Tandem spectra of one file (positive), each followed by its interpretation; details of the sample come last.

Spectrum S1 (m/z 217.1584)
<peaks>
57.070, 56 "C4H9+"
69.070, 7 "C5H9+"
71.086, 86 "C5H11+"
72.089, 9
76.039, 12
81.070, 7 "C6H9+"
83.086, 9 "C6H11+"
85.029, 6
93.070, 7 "C7H9+"
95.049, 8 "C6H7O+"
95.085, 9 "C7H11+"
105.070, 11 "C8H9+"
107.085, 13 "C8H11+"
112.076, 4
119.085, 15 "C9H11+ (loss of C6H10O)"
121.101, 7 "C9H13+ (loss of C6H8O)"
123.117, 9 "C9H15+ (loss of C6H6O)"
133.065, 10 "C9H9O+ (loss of C6H12)"
133.101, 56 "C10H13+ (loss of C5H8O)"
144.081, 7
145.101, 4 "C11H13+ (loss of C4H8O)"
147.117, 9 "C11H15+ (loss of C4H6O)"
152.974, 4
157.101, 10 "C12H13+ (loss of C3H8O)"
158.109, 7
161.096, 7 "C11H13O+ (loss of C4H8)"
172.076, 8
173.133, 100 "C13H17+ (loss of C2H4O)"
175.112, 75 "C12H15O+ (loss of C3H6)"
176.071, 33
189.127, 7 "C13H17O+ (loss of C2H4)"
189.164, 8 "C14H21+ (loss of CO)"
199.148, 10 "C15H19+ (loss of H2O)"
200.071, 10
200.128, 4
217.158, 78 "precursor"
</peaks>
Composition C15H21O+; not identified further. (p = 1.00). RT = 4.2 min

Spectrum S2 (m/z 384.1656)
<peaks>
67.055, 4
69.070, 2
79.054, 3
81.070, 3
85.028, 11 "C4H5O2+"
91.054, 39 "C7H7+"
93.070, 21 "C7H9+"
95.049, 2
95.086, 2
105.070, 3
113.023, 3
117.070, 3
119.049, 14 "C8H7O+"
119.086, 3
121.101, 2
123.044, 3
131.034, 2
131.085, 3
133.101, 6 "C10H13+"
137.060, 100 "C8H9O2+"
138.063, 3
145.101, 12 "C11H13+"
155.086, 3
159.029, 2
171.006, 2
171.080, 4 "C12H11O+"
173.096, 8 "C12H13O+"
173.133, 4 "C13H17+"
191.107, 29 "C12H15O2+"
191.143, 8 "C13H19O+"
</peaks>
Likely formula C18H22O8 ([M+NH4]+, ion C18H26NO8+). (p = 0.93). RT = 4.0 min

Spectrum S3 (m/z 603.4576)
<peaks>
60.081, 4 "C3H10N+"
85.028, 47 "C4H5O2+"
126.021, 2
144.102, 3
243.158, 13 "C13H23O4+"
302.232, 100 "C16H32NO4+"
303.235, 5
384.416, 2
405.477, 2
426.284, 9
449.187, 2
454.775, 2
</peaks>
Composition C32H63N2O8+; not identified further. Class: Fatty Acyls. (p = 0.97). RT = 4.1 min

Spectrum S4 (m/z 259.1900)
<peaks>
57.070, 19 "C4H9+"
67.055, 34 "C5H7+"
69.070, 16 "C5H9+"
71.086, 74 "C5H11+"
79.054, 29 "C6H7+"
81.070, 46 "C6H9+"
83.085, 15 "C6H11+"
85.101, 79 "C6H13+"
93.070, 53 "C7H9+"
94.029, 17
95.049, 13 "C6H7O+"
95.085, 70 "C7H11+"
97.065, 13 "C6H9O+"
99.080, 78 "C6H11O+"
107.085, 37 "C8H11+"
109.101, 26 "C8H13+"
113.060, 16 "C6H9O2+"
113.096, 92 "C7H13O+"
120.081, 28
121.101, 51 "C9H13+"
123.081, 12 "C8H11O+"
131.085, 17 "C10H11+"
135.080, 27 "C9H11O+"
135.117, 22 "C10H15+"
139.076, 13 "C8H11O2+"
139.112, 100 "C9H15O+"
145.101, 21 "C11H13+"
149.096, 25
153.090, 13
163.111, 13 "C11H15O+ (loss of C3H12O3)"
163.148, 35 "C12H19+ (loss of C2H8O4)"
177.164, 23 "C13H21+ (loss of CH6O4)"
181.122, 17 "C11H17O2+ (loss of C3H10O2)"
187.148, 28 "C14H19+ (loss of H8O4)"
205.159, 54 "C14H21O+ (loss of 3 H2O)"
223.169, 69 "C14H23O2+ (loss of 2 H2O)"
</peaks>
Ion C14H27O4+; neutral C14H26O4, RDBE 2; structure open. RT = 3.8 min

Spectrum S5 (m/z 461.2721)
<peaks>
81.070, 7 "C6H9+"
93.070, 8 "C7H9+"
95.085, 7 "C7H11+"
105.070, 4 "C8H9+"
107.086, 3
109.065, 4 "C7H9O+"
109.101, 2
119.085, 4 "C9H11+"
121.065, 6 "C8H9O+"
121.101, 7 "C9H13+"
131.085, 5 "C10H11+"
132.089, 2
133.101, 5 "C10H13+"
135.081, 5 "C9H11O+"
141.018, 3
145.101, 3
149.096, 3
163.039, 6 "C9H7O3+"
175.148, 2
187.148, 3
189.164, 3
195.101, 11 "C11H15O3+"
203.143, 3
205.159, 3
207.102, 5 "C12H15O3+"
229.119, 3
231.138, 5 "C15H19O2+"
231.175, 2
233.154, 8 "C15H21O2+"
233.191, 5 "C16H25O+"
249.148, 5 "C15H21O3+"
249.184, 6 "C16H25O2+"
251.164, 6 "C15H23O3+"
389.251, 100 "C18H38NaO7+ (loss of C3H4O2)"
390.256, 11
461.272, 88 "precursor"
</peaks>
Likely formula C21H42O9 ([M+Na]+, ion C21H42NaO9+). Another ion of the same compound would help confirm this. (p = 0.92). RT = 4.2 min

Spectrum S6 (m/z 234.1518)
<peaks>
55.055, 12 "C4H7+"
61.011, 21 "C2H5S+"
67.055, 16 "C5H7+"
69.070, 23 "C5H9+"
79.054, 9 "C6H7+"
81.070, 38 "C6H9+"
83.049, 8 "C5H7O+"
83.086, 9 "C6H11+"
91.054, 11 "C7H7+"
93.070, 21 "C7H9+"
95.085, 14 "C7H11+"
97.065, 13 "C6H9O+"
97.101, 43 "C7H13+"
105.070, 13 "C8H9+"
107.086, 17 "C8H11+"
109.101, 34 "C8H13+"
111.117, 10 "C8H15+"
115.058, 21 "C6H11S+"
121.101, 34 "C9H13+"
125.096, 39 "C8H13O+"
129.073, 8 "C7H13S+"
131.086, 6
133.065, 7
133.101, 22 "C10H13+"
139.112, 99 "C9H15O+ (loss of C2H9NOS)"
145.101, 9
151.112, 10 "C10H15O+ (loss of CH9NOS)"
157.069, 6 "C8H13OS+ (loss of C3H11NO)"
157.122, 36 "C9H17O2+ (loss of C2H7NS)"
173.096, 9
187.112, 8
187.148, 10
215.109, 7
217.126, 100 "C11H21O2S+ (loss of NH3)"
218.129, 6
234.151, 6 "precursor"
</peaks>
Likely formula C11H20O2S ([M+NH4]+, ion C11H24NO2S+). (p = 0.75). RT = 3.7 min

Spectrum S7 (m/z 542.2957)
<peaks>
61.040, 3
85.028, 5 "C4H5O2+"
101.060, 3
109.101, 2
113.023, 3
131.034, 3
135.117, 3
141.018, 4
147.044, 2
185.133, 2
249.148, 4
253.194, 2
267.210, 2
271.205, 3
277.195, 4
295.205, 7 "C21H27O+"
313.216, 12 "C21H29O2+"
331.226, 100 "C21H31O3+"
332.230, 11
349.238, 15 "C21H33O4+"
</peaks>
Likely formula C27H40O10 ([M+NH4]+, ion C27H44NO10+). (p = 0.94). RT = 4.1 min.
Possible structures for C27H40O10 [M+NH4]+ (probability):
CC12CC(=O)C3C(CCC4CC(O)CCC43C)C1CCC2C(=O)COC1OC(C(=O)O)C(O)C(O)C1O 0.07
CC12CC(=O)C3C(CCC4CC(OC5OC(C(=O)O)C(O)C(O)C5O)CCC43C)C1CCC2C(=O)CO 0.06
none of these 0.87

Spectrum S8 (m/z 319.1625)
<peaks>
55.055, 4 "C4H7+"
67.055, 10 "C5H7+"
69.070, 10 "C5H9+"
81.070, 22 "C6H9+"
84.044, 10 "C4H6NO+"
86.096, 12 "C5H12N+"
91.054, 9 "C7H7+"
93.070, 16 "C7H9+"
95.086, 30 "C7H11+"
105.070, 5 "C8H9+"
107.086, 21 "C8H11+"
109.101, 13 "C8H13+"
117.070, 4 "C9H9+"
119.085, 10 "C9H11+"
121.101, 9 "C9H13+"
122.027, 22
123.053, 4 "C4H8N2NaO+"
123.117, 9 "C9H15+"
125.096, 20 "C8H13O+"
129.066, 4 "C5H9N2O2+"
130.050, 38 "C5H8NO3+"
133.101, 8 "C10H13+"
135.080, 8 "C9H11O+"
135.117, 13 "C10H15+"
137.096, 4 "C9H13O+"
139.076, 4 "C8H11O2+"
145.101, 16 "C11H13+"
151.048, 4 "C5H8N2NaO2+"
152.032, 8 "C5H7NNaO3+"
163.148, 9 "C12H19+"
164.038, 8
187.147, 4 "C14H19+"
210.185, 4 "C13H24NO+"
255.142, 4
302.136, 10 "C15H21NNaO4+ (loss of NH3)"
319.162, 100 "precursor"
</peaks>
Composition C15H24N2NaO4+; not identified further. Class: Carboxylic acids and derivatives. Another ion of the same compound would help confirm this. (p = 0.92). RT = 4.0 min

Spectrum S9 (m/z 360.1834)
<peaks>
55.055, 3
60.081, 12 "C3H10N+"
67.055, 4
69.070, 6 "C5H9+"
79.054, 8 "C6H7+"
81.070, 10 "C6H9+"
83.086, 4 "C6H11+"
85.028, 100 "C4H5O2+"
86.032, 7
93.070, 13 "C7H9+"
95.085, 10 "C7H11+"
97.101, 4
107.086, 8 "C8H11+"
109.101, 5 "C8H13+"
111.044, 5 "C6H7O2+"
119.085, 3
121.101, 24 "C9H13+"
125.060, 3
126.022, 3
131.085, 3
132.011, 3
133.101, 4
144.102, 3
149.096, 7 "C10H13O+"
161.133, 4
163.148, 7 "C12H19+"
167.107, 14 "C10H15O2+"
181.159, 9 "C12H21O+"
188.038, 4 "C7H10NO3S+"
217.157, 2
230.120, 9 "C11H20NO2S+"
283.190, 10 "C16H27O4+ (loss of CH3NOS)"
300.162, 50 "C15H26NO3S+ (loss of C2H4O2)"
301.165, 4
314.178, 10 "C16H28NO3S+ (loss of CH2O2)"
360.184, 41 "precursor"
</peaks>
Likely formula C17H29NO5S ([M+H]+, ion C17H30NO5S+). (p = 0.76). RT = 3.7 min

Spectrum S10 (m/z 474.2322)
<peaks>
61.040, 14
81.070, 14 "C6H9+"
93.070, 10 "C7H9+"
95.086, 15 "C7H11+"
105.070, 15 "C8H9+"
107.086, 12 "C8H11+"
109.101, 9 "C8H13+"
119.086, 14 "C9H11+"
129.055, 9 "C6H9O3+"
131.085, 11 "C10H11+"
133.101, 20 "C10H13+"
135.080, 12 "C9H11O+"
135.117, 11 "C10H15+"
143.086, 9 "C11H11+"
145.101, 21 "C11H13+"
147.117, 15 "C11H15+"
159.117, 19 "C12H15+"
161.133, 41 "C12H17+"
163.076, 15 "C10H11O2+"
175.148, 10 "C13H19+"
183.117, 9 "C14H15+"
185.132, 74 "C14H17+"
187.112, 16 "C13H15O+"
199.148, 23 "C15H19+"
201.163, 14 "C15H21+"
203.143, 30 "C14H19O+"
203.179, 17 "C15H23+"
205.123, 13 "C13H17O2+"
217.159, 12 "C15H21O+"
219.174, 11 "C15H23O+"
221.155, 14
221.190, 18 "C15H25O+"
227.143, 17 "C16H19O+"
245.153, 100 "C16H21O2+"
263.164, 45 "C16H23O3+"
281.175, 10 "C16H25O4+"
</peaks>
Likely formula C22H32O10 ([M+NH4]+, ion C22H36NO10+). (p = 0.93). RT = 4.1 min

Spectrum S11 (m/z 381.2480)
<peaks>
59.050, 100 "C3H7O+"
81.070, 8 "C6H9+"
85.028, 12 "C4H5O2+"
85.065, 5 "C5H9O+"
95.085, 6 "C7H11+"
103.075, 19 "C5H11O2+"
117.091, 2
123.117, 5 "C9H15+"
131.070, 77 "C6H11O3+"
153.127, 2
171.138, 2
175.039, 2
276.158, 7
289.201, 2
364.187, 4
</peaks>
Likely formula C18H36O8 ([M+H]+, ion C18H37O8+). Class: Organooxygen compounds. (p = 0.93). RT = 3.9 min.
Possible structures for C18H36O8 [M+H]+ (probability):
CC(O)COC(C)COC(C)COC(C)COC(C)COC(C)C(=O)O (in silico) 0.18
CC(O)COC(C)COC(C)COC(C)C(=O)OC(C)COC(C)CO 0.05
CC(O)COC(C)COC(C)COC(C)COC(C)COCCC(=O)O 0.03
none of these 0.74

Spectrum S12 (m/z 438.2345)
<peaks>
55.055, 6 "C4H7+"
61.040, 8
69.070, 17 "C5H9+"
81.070, 23 "C6H9+"
83.086, 7 "C6H11+"
93.070, 8 "C7H9+"
95.085, 38 "C7H11+"
97.101, 17 "C7H13+"
107.085, 9 "C8H11+"
109.101, 21 "C8H13+"
113.096, 6 "C7H13O+"
123.116, 12 "C9H15+"
131.070, 16 "C6H11O3+"
133.101, 8 "C10H13+"
141.018, 19 "C6H5O4+"
141.091, 20 "C8H13O2+"
145.086, 17 "C7H13O3+"
147.117, 9 "C11H15+"
149.132, 28 "C11H17+"
153.128, 8 "C10H17O+"
161.133, 6 "C12H17+"
163.148, 18 "C12H19+"
173.132, 6 "C13H17+"
181.159, 8 "C12H21O+"
189.164, 16 "C14H21+"
191.144, 26 "C13H19O+"
197.081, 85 "C10H13O4+"
199.169, 15 "C12H23O2+"
207.174, 8 "C14H23O+"
208.177, 14
209.153, 67 "C13H21O2+"
217.033, 8
227.164, 23 "C13H23O3+"
245.151, 9
245.175, 100 "C13H25O4+"
263.162, 72
</peaks>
Likely formula C19H32O10 ([M+NH4]+, ion C19H36NO10+). (p = 0.93). RT = 4.3 min

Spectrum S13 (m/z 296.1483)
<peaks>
55.018, 6 "C3H3O+"
55.055, 49 "C4H7+"
61.040, 18
67.054, 8 "C5H7+"
69.034, 6
71.049, 5
79.054, 98 "C6H7+"
81.070, 7 "C6H9+"
83.049, 4
84.044, 24 "C4H6NO+"
91.054, 11 "C7H7+"
93.070, 100 "C7H9+"
95.049, 8 "C6H7O+"
95.085, 5 "C7H11+"
102.055, 16 "C4H8NO2+"
105.070, 10 "C8H9+"
107.049, 5 "C7H7O+"
107.086, 16 "C8H11+"
109.101, 6
121.101, 44 "C9H13+"
130.050, 41 "C5H8NO3+"
131.085, 28 "C10H11+"
133.101, 4 "C10H13+"
148.060, 18 "C5H10NO4+"
149.096, 32 "C10H13O+"
191.143, 4
203.144, 2
208.170, 5
231.138, 4
234.149, 7
252.160, 8 "C14H22NO3+ (loss of CO2)"
259.133, 2
259.170, 2
296.150, 9 "precursor"
</peaks>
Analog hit: FA 10:3 amide of glutamine | [M+H]+ | delta +0.9840 | +O -HN. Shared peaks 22, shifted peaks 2. Ion C15H22NO5+, neutral C15H21NO5. The link is tentative. RT = 4.1 min

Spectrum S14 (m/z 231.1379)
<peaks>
55.055, 5 "C4H7+"
61.040, 20
67.055, 6 "C5H7+"
69.070, 7 "C5H9+"
81.070, 20 "C6H9+"
83.086, 5 "C6H11+"
91.054, 100 "C7H7+"
92.058, 20
93.070, 10 "C7H9+"
95.085, 26 "C7H11+"
97.101, 5 "C7H13+"
105.070, 14 "C8H9+"
107.086, 7 "C8H11+"
111.081, 6 "C7H11O+"
115.054, 18 "C9H7+"
117.070, 77 "C9H9+"
121.064, 5 "C8H9O+"
121.101, 6 "C9H13+"
126.091, 17
129.070, 41 "C10H9+"
131.086, 8 "C10H11+"
133.065, 27 "C9H9O+ (loss of C6H10O)"
135.117, 17 "C10H15+ (loss of C5H4O2)"
143.085, 40 "C11H11+ (loss of C4H8O2)"
148.120, 7
155.086, 5 "C12H11+ (loss of C3H8O2)"
157.101, 8 "C12H13+ (loss of C3H6O2)"
161.060, 20 "C10H9O2+ (loss of C5H10)"
169.101, 16 "C13H13+ (loss of C2H6O2)"
171.117, 9 "C13H15+ (loss of C2H4O2)"
185.096, 5 "C13H13O+ (loss of C2H6O)"
185.132, 61 "C14H17+ (loss of CH2O2)"
186.134, 5
195.117, 8 "C15H15+ (loss of 2 H2O)"
213.127, 24 "C15H17O+ (loss of H2O)"
231.139, 19 "precursor"
</peaks>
Composition C15H19O2+; not identified further. (p = 1.00). RT = 4.0 min

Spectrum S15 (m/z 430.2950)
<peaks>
76.039, 47 "C2H6NO2+"
81.070, 14 "C6H9+"
93.070, 12 "C7H9+"
95.085, 22 "C7H11+"
105.070, 16 "C8H9+"
107.086, 18 "C8H11+"
109.101, 18 "C8H13+"
119.085, 15 "C9H11+"
121.101, 11 "C9H13+"
131.086, 11 "C10H11+"
133.101, 17 "C10H13+"
135.081, 9
135.117, 9 "C10H15+"
145.101, 17 "C11H13+"
147.117, 12 "C11H15+"
157.102, 10 "C12H13+"
158.081, 39 "C7H12NO3+ from *C(C)CCC(=O)NCC(=O)O"
159.117, 25 "C12H15+"
161.133, 12 "C12H17+"
171.117, 9 "C13H15+"
173.132, 16 "C13H17+"
199.148, 27 "C15H19+"
201.164, 14 "C15H21+"
209.133, 14 "C16H17+"
213.164, 28 "C16H21+"
219.138, 20
225.164, 8 "C17H21+"
227.144, 12
227.179, 14 "C17H23+"
241.196, 10 "C18H25+"
255.136, 8
304.117, 11
319.241, 25 "C24H31+"
337.253, 53 "C24H33O+ (loss of C2H7NO3)"
412.284, 100 "C26H38NO3+ (loss of H2O)"
413.290, 9
</peaks>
Putatively glycocholic acid (C26H43NO6, [M+H-2H2O]+): CC(CCC(=O)NCC(=O)O)C1CCC2C3C(O)CC4CC(O)CCC4(C)C3CC(O)C12C. Class: Steroids and steroid derivatives. RT = 3.9 min

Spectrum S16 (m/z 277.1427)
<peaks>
67.055, 11 "C5H7+"
79.054, 12 "C6H7+"
81.070, 23 "C6H9+"
85.028, 20
91.054, 14 "C7H7+"
93.070, 29 "C7H9+"
95.085, 25 "C7H11+"
105.070, 11 "C8H9+"
107.086, 22 "C8H11+"
109.101, 14 "C8H13+"
119.085, 18 "C9H11+"
121.101, 23 "C9H13+"
131.086, 11 "C10H11+"
133.101, 17 "C10H13+"
135.117, 17 "C10H15+"
139.075, 12 "C8H11O2+"
145.101, 13 "C11H13+"
147.116, 18 "C11H15+"
149.096, 15 "C10H13O+"
149.133, 11 "C11H17+"
151.075, 15 "C9H11O2+"
165.091, 30 "C10H13O2+"
171.116, 11
175.111, 12 "C12H15O+"
175.148, 13
185.132, 12
189.091, 30 "C12H13O2+ (loss of C4H8O2)"
189.127, 20 "C13H17O+ (loss of C3H4O3)"
193.122, 13
203.106, 18 "C13H15O2+ (loss of C3H6O2)"
215.107, 21
217.123, 23 "C14H17O2+ (loss of C2H4O2)"
231.138, 100 "C15H19O2+ (loss of CH2O2)"
241.122, 40 "C16H17O2+ (loss of 2 H2O)"
259.133, 80 "C16H19O3+ (loss of H2O)"
277.143, 32 "precursor"
</peaks>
Level 3: related to the [M+H]+ ion of 7alpha-Hydroxydehydrocostus lactone, C=C1CCC2(O)C(=C)C(=O)OC2C2C(=C)CCC12, with +CH2O (+30.0106 Da). (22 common, 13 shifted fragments) Likely C16H20O4, observed as [M+H]+. Treat the relationship as a lead only. RT = 4.2 min

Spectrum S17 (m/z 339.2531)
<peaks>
60.081, 9
67.055, 3
69.070, 3
79.054, 4 "C6H7+"
81.070, 6 "C6H9+"
83.086, 3
85.028, 100 "C4H5O2+"
86.032, 6
93.070, 6 "C7H9+"
95.086, 4 "C7H11+"
107.085, 6 "C8H11+"
109.101, 4 "C8H13+"
121.101, 3
123.117, 2
133.101, 2
135.117, 5 "C10H15+"
144.102, 3
149.132, 13 "C11H17+"
150.136, 2
159.117, 3
165.091, 3
177.127, 4 "C12H17O+"
179.052, 3
195.137, 2
197.063, 10
279.158, 11
280.162, 5
281.083, 5
</peaks>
Composition C20H35O4+; not identified further. (p = 1.00). RT = 4.2 min

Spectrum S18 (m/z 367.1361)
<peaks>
55.055, 2
60.081, 9
69.070, 3
76.039, 3
79.055, 2
81.070, 8 "C6H9+"
85.028, 42 "C4H5O2+"
93.070, 2
95.086, 3
99.080, 2
103.039, 10 "C4H7O3+"
104.882, 2
107.085, 4
109.101, 13 "C8H13+"
119.086, 2
121.101, 3
123.117, 2
125.096, 3
131.085, 2
144.102, 2
147.116, 3
149.023, 2
151.111, 2
181.011, 27 "C6H6NaO5+"
191.104, 81 "C10H16NaO2+"
191.143, 2
192.108, 3
199.021, 100 "C6H8NaO6+"
203.069, 6
217.033, 3
285.101, 4
288.158, 2
322.103, 2
363.291, 2
367.137, 22 "precursor"
</peaks>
Likely formula C16H24O8 ([M+Na]+, ion C16H24NaO8+). (p = 0.92). RT = 4.1 min

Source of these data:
Organism or sample type: Homo sapiens
Acquired on: Q Exactive
Preparation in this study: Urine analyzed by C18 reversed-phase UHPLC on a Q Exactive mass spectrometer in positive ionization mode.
Clinical group: healthy
Method: C18 RP-UHPLC positive mode, Q Exactive
Material: urine
Project: SEED Grants - - Urine
